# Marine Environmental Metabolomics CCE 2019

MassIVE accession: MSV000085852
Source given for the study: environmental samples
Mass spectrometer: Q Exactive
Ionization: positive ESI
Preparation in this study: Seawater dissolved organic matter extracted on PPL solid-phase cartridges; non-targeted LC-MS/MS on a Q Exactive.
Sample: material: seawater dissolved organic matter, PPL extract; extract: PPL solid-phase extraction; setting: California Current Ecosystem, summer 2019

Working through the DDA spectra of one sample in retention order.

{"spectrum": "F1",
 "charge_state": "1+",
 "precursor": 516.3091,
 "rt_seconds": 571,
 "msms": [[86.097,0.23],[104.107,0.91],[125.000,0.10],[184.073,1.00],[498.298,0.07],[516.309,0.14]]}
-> Fragments are those of a lysophosphatidylcholine. Mass fits LPC 18:4, C26H46NO7P, as [M+H]+. The chain is known only by its carbons and double bonds.

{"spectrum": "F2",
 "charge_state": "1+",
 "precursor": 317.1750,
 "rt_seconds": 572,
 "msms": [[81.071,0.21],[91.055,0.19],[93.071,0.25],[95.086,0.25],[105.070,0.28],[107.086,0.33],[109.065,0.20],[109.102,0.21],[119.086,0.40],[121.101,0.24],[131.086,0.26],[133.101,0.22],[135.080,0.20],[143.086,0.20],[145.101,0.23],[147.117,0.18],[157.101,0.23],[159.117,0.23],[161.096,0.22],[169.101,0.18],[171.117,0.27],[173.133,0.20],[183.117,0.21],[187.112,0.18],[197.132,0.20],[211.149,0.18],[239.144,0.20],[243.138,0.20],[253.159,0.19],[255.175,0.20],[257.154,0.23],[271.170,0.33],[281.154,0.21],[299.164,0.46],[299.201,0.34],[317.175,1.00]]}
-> Assigned ions: 299.164 C19H23O3+, 119.086 C9H11+. Ion formula C19H25O4+; adduct and structure open.

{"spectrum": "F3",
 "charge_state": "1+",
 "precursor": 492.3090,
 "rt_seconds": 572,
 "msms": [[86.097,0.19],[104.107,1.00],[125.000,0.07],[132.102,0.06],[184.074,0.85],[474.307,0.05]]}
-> [M+H]+ of LPC 16:2, C24H46NO7P (rule-based lipid annotation).

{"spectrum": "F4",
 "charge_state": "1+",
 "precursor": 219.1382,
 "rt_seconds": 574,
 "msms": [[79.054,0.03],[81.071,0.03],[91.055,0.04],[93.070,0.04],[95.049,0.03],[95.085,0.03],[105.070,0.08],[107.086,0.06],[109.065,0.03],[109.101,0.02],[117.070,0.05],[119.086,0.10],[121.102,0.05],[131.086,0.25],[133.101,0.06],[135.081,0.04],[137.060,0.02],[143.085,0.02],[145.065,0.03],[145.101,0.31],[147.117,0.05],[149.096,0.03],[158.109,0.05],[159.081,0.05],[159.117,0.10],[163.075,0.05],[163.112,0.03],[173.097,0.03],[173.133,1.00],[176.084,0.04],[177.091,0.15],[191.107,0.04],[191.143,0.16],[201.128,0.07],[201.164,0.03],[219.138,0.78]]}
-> Ion formula C14H19O2+; adduct and structure open.

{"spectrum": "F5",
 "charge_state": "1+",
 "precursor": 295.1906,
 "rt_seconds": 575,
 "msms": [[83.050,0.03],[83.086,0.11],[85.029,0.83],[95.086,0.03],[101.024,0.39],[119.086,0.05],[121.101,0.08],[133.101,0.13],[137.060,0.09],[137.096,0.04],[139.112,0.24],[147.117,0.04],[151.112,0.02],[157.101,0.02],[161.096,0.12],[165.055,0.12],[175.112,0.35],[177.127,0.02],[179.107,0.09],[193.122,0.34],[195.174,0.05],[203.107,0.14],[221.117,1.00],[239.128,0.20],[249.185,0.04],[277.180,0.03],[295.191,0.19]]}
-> Ion C17H27O4+, likely [M+H]+ of C17H26O4; structure open.

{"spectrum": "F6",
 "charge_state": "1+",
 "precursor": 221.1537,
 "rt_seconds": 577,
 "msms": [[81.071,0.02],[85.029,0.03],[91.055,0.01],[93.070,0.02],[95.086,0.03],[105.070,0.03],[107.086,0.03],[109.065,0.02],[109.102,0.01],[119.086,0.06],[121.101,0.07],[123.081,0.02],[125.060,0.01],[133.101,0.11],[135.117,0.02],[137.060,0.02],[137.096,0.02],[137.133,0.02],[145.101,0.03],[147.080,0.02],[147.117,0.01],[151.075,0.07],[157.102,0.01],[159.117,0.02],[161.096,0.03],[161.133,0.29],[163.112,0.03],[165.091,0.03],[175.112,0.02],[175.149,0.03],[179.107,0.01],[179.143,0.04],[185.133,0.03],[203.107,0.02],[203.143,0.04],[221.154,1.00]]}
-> Level 3: related to the [M+H-H2O]+ ion of Walleminone, C=C1CC(O)C(O)C(C)C(=O)CC2C1CC2(C)C, with -CH2 (-14.0157 Da). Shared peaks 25, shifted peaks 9. Ion formula C14H21O2+. The link is tentative.

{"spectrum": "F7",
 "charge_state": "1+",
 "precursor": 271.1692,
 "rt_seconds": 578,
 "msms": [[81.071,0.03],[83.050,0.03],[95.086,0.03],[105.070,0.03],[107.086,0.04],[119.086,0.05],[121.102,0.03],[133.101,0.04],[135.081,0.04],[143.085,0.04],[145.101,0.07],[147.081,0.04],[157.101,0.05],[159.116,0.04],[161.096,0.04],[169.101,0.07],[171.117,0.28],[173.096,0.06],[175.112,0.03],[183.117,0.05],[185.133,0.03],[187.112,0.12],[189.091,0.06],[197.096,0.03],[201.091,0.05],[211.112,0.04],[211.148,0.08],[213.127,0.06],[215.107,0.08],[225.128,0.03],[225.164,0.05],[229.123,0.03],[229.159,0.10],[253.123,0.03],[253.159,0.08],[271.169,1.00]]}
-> Fragment formulas: 253.159 C18H21O+, 229.159 C16H21O+, 215.107 C14H15O2+, 211.148 C16H19+, 187.112 C13H15O+, 171.117 C13H15+. Ion formula C18H23O2+; adduct and structure open.

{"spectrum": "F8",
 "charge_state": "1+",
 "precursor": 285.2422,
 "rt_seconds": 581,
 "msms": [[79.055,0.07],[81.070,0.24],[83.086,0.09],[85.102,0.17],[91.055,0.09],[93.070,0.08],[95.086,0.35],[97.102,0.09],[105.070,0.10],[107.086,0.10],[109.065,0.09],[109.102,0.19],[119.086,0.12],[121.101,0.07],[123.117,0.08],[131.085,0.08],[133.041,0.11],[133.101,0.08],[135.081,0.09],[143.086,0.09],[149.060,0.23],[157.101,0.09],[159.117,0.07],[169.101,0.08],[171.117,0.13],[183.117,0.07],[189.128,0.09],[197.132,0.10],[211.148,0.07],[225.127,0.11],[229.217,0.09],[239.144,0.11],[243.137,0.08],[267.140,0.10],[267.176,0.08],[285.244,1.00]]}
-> Fragments: 109.102 C8H13+, 95.086 C7H11+, 81.070 C6H9+. Ion formula C17H33O3+; adduct and structure open.

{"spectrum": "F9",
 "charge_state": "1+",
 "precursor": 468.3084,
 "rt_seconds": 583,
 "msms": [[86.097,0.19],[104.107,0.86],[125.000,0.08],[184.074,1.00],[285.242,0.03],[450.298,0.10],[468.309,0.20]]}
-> lysophosphatidylcholine; LPC 14:0; C22H46NO7P; [M+H]+. The spectrum gives chain length, not branching or attachment site.

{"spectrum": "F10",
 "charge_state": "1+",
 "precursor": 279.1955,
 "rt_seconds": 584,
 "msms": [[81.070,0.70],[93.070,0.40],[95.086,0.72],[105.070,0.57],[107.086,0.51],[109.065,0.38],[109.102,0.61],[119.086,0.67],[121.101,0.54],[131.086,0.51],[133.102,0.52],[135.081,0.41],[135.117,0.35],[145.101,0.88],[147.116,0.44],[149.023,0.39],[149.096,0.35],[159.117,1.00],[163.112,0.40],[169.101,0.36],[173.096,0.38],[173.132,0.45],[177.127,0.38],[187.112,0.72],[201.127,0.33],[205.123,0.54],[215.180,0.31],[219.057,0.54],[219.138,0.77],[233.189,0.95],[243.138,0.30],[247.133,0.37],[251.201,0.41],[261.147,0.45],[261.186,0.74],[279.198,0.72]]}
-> Ion formula C17H27O3+; adduct and structure open.

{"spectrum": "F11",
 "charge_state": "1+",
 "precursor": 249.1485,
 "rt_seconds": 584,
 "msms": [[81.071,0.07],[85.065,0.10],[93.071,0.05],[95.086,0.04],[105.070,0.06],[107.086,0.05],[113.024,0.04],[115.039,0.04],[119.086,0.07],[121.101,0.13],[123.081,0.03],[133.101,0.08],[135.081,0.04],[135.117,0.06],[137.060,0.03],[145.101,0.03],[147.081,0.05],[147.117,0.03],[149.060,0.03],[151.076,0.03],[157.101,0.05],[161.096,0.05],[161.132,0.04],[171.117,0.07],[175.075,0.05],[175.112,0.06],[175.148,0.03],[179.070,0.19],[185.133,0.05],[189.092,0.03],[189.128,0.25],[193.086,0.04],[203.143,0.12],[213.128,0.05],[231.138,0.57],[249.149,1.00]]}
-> Ion C15H21O3+, likely [M+H]+ of C15H20O3; structure open.

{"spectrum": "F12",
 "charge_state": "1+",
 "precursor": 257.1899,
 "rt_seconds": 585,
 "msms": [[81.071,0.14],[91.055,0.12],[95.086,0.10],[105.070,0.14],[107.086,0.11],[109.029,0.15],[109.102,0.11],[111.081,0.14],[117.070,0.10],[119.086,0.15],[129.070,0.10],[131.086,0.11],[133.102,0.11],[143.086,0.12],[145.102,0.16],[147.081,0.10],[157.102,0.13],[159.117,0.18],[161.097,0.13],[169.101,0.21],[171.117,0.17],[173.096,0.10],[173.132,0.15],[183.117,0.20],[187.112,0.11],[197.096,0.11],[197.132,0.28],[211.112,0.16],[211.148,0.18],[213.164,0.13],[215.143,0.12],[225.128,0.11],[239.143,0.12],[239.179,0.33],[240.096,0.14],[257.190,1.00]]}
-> Ion formula C18H25O+; adduct and structure open.

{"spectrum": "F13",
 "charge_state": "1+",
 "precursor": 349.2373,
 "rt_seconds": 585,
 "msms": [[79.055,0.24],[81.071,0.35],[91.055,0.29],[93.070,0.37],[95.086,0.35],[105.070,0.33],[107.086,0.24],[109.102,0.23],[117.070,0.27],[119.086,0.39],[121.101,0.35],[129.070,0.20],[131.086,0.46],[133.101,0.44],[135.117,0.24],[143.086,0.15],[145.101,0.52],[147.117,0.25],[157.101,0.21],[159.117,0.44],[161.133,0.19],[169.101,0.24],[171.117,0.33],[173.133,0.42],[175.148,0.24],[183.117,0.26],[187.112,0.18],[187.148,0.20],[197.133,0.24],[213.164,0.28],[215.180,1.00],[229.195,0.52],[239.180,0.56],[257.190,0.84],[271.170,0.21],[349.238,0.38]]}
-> Assigned ions: 257.190 C18H25O+, 239.180 C18H23+, 229.195 C17H25+, 215.180 C16H23+, 159.117 C12H15+, 131.086 C10H11+. Ion formula C21H33O4+; adduct and structure open.

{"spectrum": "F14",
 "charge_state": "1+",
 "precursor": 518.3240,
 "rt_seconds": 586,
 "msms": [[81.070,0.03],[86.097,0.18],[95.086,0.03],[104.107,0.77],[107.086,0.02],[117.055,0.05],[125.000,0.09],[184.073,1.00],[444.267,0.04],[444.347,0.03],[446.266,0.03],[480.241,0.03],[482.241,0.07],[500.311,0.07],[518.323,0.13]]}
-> lysophosphatidylcholine; LPC 18:3; C26H48NO7P; [M+H]+. Double-bond position and branching are not determined.

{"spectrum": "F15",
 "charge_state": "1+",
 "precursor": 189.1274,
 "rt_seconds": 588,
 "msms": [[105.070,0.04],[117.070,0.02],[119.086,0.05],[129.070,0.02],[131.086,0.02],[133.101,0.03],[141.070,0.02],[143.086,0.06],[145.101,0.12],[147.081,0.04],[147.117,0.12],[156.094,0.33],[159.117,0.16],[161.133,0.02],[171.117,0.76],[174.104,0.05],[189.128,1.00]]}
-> Ion formula C13H17O+; adduct and structure open.

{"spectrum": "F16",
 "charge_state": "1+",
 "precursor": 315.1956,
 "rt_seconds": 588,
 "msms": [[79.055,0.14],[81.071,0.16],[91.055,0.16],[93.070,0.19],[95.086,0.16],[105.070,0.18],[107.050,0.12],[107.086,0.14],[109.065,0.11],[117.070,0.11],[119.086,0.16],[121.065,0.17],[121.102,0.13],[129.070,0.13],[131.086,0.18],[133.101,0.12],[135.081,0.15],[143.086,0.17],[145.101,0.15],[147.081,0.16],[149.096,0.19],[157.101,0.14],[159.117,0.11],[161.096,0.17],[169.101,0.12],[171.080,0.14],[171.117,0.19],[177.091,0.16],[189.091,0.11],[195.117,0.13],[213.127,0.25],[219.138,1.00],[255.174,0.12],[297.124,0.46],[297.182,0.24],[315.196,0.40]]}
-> Ion formula C20H27O3+; adduct and structure open.

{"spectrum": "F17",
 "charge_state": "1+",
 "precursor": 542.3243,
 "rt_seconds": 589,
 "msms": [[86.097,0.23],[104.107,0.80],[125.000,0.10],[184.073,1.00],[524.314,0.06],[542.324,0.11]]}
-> Fragment formulas: 184.073 C5H15NO4P+, 104.107 C5H14NO+. Fragments are those of a lysophosphatidylcholine. Mass fits LPC 20:5, C28H48NO7P, as [M+H]+.

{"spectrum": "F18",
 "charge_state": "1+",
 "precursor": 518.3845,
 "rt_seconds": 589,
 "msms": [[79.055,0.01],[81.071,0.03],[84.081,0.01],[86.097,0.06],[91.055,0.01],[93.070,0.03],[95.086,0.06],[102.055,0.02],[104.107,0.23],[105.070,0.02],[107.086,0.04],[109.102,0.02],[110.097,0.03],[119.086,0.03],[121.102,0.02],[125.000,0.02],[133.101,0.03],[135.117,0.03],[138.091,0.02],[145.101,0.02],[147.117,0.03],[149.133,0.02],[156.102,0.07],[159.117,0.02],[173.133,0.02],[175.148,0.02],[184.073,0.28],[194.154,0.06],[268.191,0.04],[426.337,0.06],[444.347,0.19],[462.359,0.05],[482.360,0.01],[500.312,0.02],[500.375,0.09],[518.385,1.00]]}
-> Precursor ion composition C31H52NO5+; no structure assigned.
